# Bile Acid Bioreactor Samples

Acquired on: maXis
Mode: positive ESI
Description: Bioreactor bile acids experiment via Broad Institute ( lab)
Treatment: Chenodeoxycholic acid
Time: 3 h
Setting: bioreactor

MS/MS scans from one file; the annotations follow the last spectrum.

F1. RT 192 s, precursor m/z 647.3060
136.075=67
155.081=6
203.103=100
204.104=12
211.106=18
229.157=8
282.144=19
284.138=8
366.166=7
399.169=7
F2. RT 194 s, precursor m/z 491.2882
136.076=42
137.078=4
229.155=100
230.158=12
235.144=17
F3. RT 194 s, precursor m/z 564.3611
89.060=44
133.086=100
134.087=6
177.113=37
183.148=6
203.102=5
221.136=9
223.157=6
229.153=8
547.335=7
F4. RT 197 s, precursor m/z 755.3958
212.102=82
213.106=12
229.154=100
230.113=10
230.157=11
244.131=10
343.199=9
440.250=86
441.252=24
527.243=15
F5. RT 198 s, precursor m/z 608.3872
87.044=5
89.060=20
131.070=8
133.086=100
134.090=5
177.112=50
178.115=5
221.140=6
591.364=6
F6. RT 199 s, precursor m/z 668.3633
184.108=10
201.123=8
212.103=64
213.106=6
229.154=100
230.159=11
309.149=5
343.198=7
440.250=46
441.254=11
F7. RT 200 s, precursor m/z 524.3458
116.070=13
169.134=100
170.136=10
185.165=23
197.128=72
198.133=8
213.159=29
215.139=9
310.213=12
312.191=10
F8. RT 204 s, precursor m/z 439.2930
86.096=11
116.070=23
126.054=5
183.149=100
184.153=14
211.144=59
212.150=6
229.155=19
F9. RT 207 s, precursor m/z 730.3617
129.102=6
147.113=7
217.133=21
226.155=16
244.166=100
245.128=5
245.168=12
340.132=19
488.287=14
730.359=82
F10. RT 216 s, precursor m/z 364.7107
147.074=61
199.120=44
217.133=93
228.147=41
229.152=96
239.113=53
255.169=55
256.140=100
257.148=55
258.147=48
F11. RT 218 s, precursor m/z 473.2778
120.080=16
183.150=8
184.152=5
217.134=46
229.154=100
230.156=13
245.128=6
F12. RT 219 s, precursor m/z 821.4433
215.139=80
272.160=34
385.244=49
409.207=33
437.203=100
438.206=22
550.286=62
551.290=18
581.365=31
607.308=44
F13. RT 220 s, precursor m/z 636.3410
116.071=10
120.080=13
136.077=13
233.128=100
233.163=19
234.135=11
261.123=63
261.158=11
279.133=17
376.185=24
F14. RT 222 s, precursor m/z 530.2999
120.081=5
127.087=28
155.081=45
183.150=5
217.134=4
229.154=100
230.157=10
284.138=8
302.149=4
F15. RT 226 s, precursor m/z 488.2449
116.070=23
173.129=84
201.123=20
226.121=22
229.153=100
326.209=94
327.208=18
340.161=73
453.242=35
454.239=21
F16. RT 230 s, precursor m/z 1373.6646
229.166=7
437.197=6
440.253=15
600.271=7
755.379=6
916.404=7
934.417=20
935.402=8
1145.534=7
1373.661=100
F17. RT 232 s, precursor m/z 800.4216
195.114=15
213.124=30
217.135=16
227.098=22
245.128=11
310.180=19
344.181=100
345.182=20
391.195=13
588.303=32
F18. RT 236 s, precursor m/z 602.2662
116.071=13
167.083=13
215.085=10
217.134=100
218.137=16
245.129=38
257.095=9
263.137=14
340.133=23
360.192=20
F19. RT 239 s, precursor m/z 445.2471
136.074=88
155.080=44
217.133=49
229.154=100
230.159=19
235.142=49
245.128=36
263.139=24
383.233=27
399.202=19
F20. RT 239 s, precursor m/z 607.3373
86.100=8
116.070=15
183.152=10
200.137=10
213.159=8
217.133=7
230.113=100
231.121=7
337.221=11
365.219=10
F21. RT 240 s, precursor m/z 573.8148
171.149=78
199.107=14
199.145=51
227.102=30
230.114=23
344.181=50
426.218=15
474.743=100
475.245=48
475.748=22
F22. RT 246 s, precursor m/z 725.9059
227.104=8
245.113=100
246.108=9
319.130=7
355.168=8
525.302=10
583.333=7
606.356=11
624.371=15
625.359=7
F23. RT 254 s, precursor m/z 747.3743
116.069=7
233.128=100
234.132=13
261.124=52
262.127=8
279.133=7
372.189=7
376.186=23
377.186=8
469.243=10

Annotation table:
F1 (647.3060): Likely formula C30H42N6O10 ([M+H]+, ion C30H43N6O10+).
Annotated peaks: 136.075 C8H10NO+; 155.081 C7H11N2O2+
Possible structures for C30H42N6O10 [M+H]+ (probability): CC(NC(=O)C(NC(=O)C1CCC(=O)N1)C(C)C)C(=O)NC(Cc1ccc(O)cc1)C(=O)N1CCCC1C(=O)NC(CO)C(=O)O (in silico) (0.17); not listed (0.83)
F2 (491.2882): Composition C25H39N4O6+; not identified further.
Annotated peaks: 136.076 C8H10NO+; 229.155 C11H21N2O3+; 235.144 C13H19N2O2+
F3 (564.3611): Tentative: dodecaethylene glycol (C24H50O13, [M+NH4]+), C(COCCOCCOCCOCCO)OCCOCCOCCOCCOCCOCCOCCO, or a close isomer.
Annotated peaks: 89.060 C4H9O2+; 133.086 C6H13O3+; 177.113 C8H17O4+; 547.335 C24H51O13+ (loss of NH3)
F4 (755.3958): Likely formula C33H54N8O12 ([M+H]+, ion C33H55N8O12+). Estimated probability 0.98.
Annotated peaks: 212.102 C9H14N3O3+
F5 (608.3872): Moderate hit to HO-PEG13-OH, OCCOCCOCCOCCOCCOCCOCCOCCOCCOCCOCCOCCOCCO; C26H54O14 as [M+NH4]+. The formula is firmer than the structure.
Annotated peaks: 87.044 C4H7O2+; 89.060 C4H9O2+; 133.086 C6H13O3+; 177.112 C8H17O4+; 221.140 C10H21O5+
F6 (668.3633): Likely formula C30H49N7O10 ([M+H]+, ion C30H50N7O10+). Estimated probability 1.00.
Annotated peaks: 184.108 C8H14N3O2+; 201.123 C9H17N2O3+; 212.103 C9H14N3O3+; 229.154 C11H21N2O3+
F7 (524.3458): Likely formula C26H45N5O6 ([M+H]+, ion C26H46N5O6+). Estimated probability 1.00.
Annotated peaks: 116.070 C5H10NO2+; 169.134 C9H17N2O+; 185.165 C10H21N2O+; 197.128 C10H17N2O2+; 213.159 C11H21N2O2+; 215.139 C10H19N2O3+
Possible structures for C26H45N5O6 [M+H]+ (probability): CC(C)CC(NC(=O)C(N)C(C)C)C(=O)N1CCCC1C(=O)NC(C(=O)N1CCCC1C(=O)O)C(C)C (0.45); CCC(C)C(NC(=O)C(N)C(C)C)C(=O)N1CCCC1C(=O)NC(C(=O)N1CCCC1C(=O)O)C(C)C (in silico) (0.05); not listed (0.50)
F8 (439.2930): Likely formula C22H38N4O5 ([M+H]+, ion C22H39N4O5+). Estimated probability 0.97.
Annotated peaks: 86.096 C5H12N+; 116.070 C5H10NO2+; 183.149 C10H19N2O+; 211.144 C11H19N2O2+; 229.155 C11H21N2O3+
Possible structures for C22H38N4O5 [M+H]+ (probability): CC(C)CC(N)C(=O)N1CCCC1C(=O)NC(CC(C)C)C(=O)N1CCCC1C(=O)O (in silico) (0.07); CCC(C)C(N)C(=O)N1CCCC1C(=O)NC(CC(C)C)C(=O)N1CCCC1C(=O)O (in silico) (0.04); CCC(C)C(NC(=O)C1CCCN1C(=O)C(N)CC(C)C)C(=O)N1CCCC1C(=O)O (in silico) (0.03); not listed (0.86)
F9 (730.3617): Likely formula C35H51N7O8S ([M+H]+, ion C35H52N7O8S+).
Annotated peaks: 129.102 C6H13N2O+; 147.113 C6H15N2O2+; 217.133 C13H17N2O+; 226.155 C11H20N3O2+; 244.166 C11H22N3O3+; 245.128 C14H17N2O2+; 730.359 precursor
F10 (364.7107): No confident match or formula.
F11 (473.2778): Composition C25H37N4O5+; not identified further. Likely class: Polypeptides.
Annotated peaks: 120.080 C8H10N+; 183.150 C10H19N2O+; 217.134 C13H17N2O+; 229.154 C11H21N2O3+; 245.128 C14H17N2O2+
F12 (821.4433): Likely formula C38H60N8O12 ([M+H]+, ion C38H61N8O12+). Estimated probability 0.93.
Possible structures for C38H60N8O12 [M+H]+ (probability): CC(C)CC(NC(=O)C(NC(=O)C1CCCN1C(=O)C(CCC(=O)O)NC(=O)C1CCC(=O)N1)C(C)C)C(=O)NCC(=O)N1CCCC1C(=O)NC(C(=O)O)C(C)C (in silico) (0.20); not listed (0.80)
F13 (636.3410): Likely formula C34H45N5O7 ([M+H]+, ion C34H46N5O7+). Estimated probability 0.99.
Annotated peaks: 116.071 C5H10NO2+; 120.080 C8H10N+; 136.077 C8H10NO+; 233.128 C13H17N2O2+; 261.123 C14H17N2O3+
Possible structures for C34H45N5O7 [M+H]+ (probability): CCC(C)C(NC(=O)C(N)Cc1ccccc1)C(=O)N1CCCC1C(=O)NC(Cc1ccc(O)cc1)C(=O)N1CCCC1C(=O)O (in silico) (0.07); CC(C)CC(NC(=O)C(N)Cc1ccccc1)C(=O)N1CCCC1C(=O)NC(Cc1ccc(O)cc1)C(=O)N1CCCC1C(=O)O (in silico) (0.05); not listed (0.88)
F14 (530.2999): Likely formula C27H39N5O6 ([M+H]+, ion C27H40N5O6+).
Annotated peaks: 120.081 C8H10N+; 127.087 C6H11N2O+; 155.081 C7H11N2O2+; 183.150 C10H19N2O+; 217.134 C13H17N2O+; 229.154 C11H21N2O3+
Possible structures for C27H39N5O6 [M+H]+ (probability): CCC(C)C(NC(=O)C1CCCN1C(=O)C(Cc1ccccc1)NC(=O)C1CCCN1C(=O)CN)C(=O)O (0.49); CC(C)CC(NC(=O)C1CCCN1C(=O)C(Cc1ccccc1)NC(=O)C1CCCN1C(=O)CN)C(=O)O (0.21); not listed (0.30)
F15 (488.2449): Unassigned.
F16 (1373.6646): Unassigned.
F17 (800.4216): Likely formula C39H57N7O11 ([M+H]+, ion C39H58N7O11+). Likely class: Carboxylic acids and derivatives. Estimated probability 0.91.
Annotated peaks: 195.114 C10H15N2O2+; 213.124 C10H17N2O3+; 217.135 C13H17N2O+; 227.098 C5H15N4O6+; 245.128 C14H17N2O2+
F18 (602.2662): Likely formula C29H39N5O7S ([M+H]+, ion C29H40N5O7S+). Estimated probability 0.97.
Annotated peaks: 116.071 C5H10NO2+; 167.083 C8H11N2O2+; 217.134 C13H17N2O+; 245.129 C14H17N2O2+
Possible structures for C29H39N5O7S [M+H]+ (probability): CSCCC(NC(=O)C1CCC(=O)N1)C(=O)N1CCCC1C(=O)NC(Cc1ccccc1)C(=O)N1CCCC1C(=O)O (in silico) (0.22); not listed (0.78)
F19 (445.2471): Unknown.
F20 (607.3373): No annotation.
F21 (573.8148): No annotation.
F22 (725.9059): No confident match or formula.
F23 (747.3743): Likely formula C39H50N6O9 ([M+H]+, ion C39H51N6O9+). Likely class: Polypeptides.
Annotated peaks: 233.128 C13H17N2O2+; 261.124 C14H17N2O3+
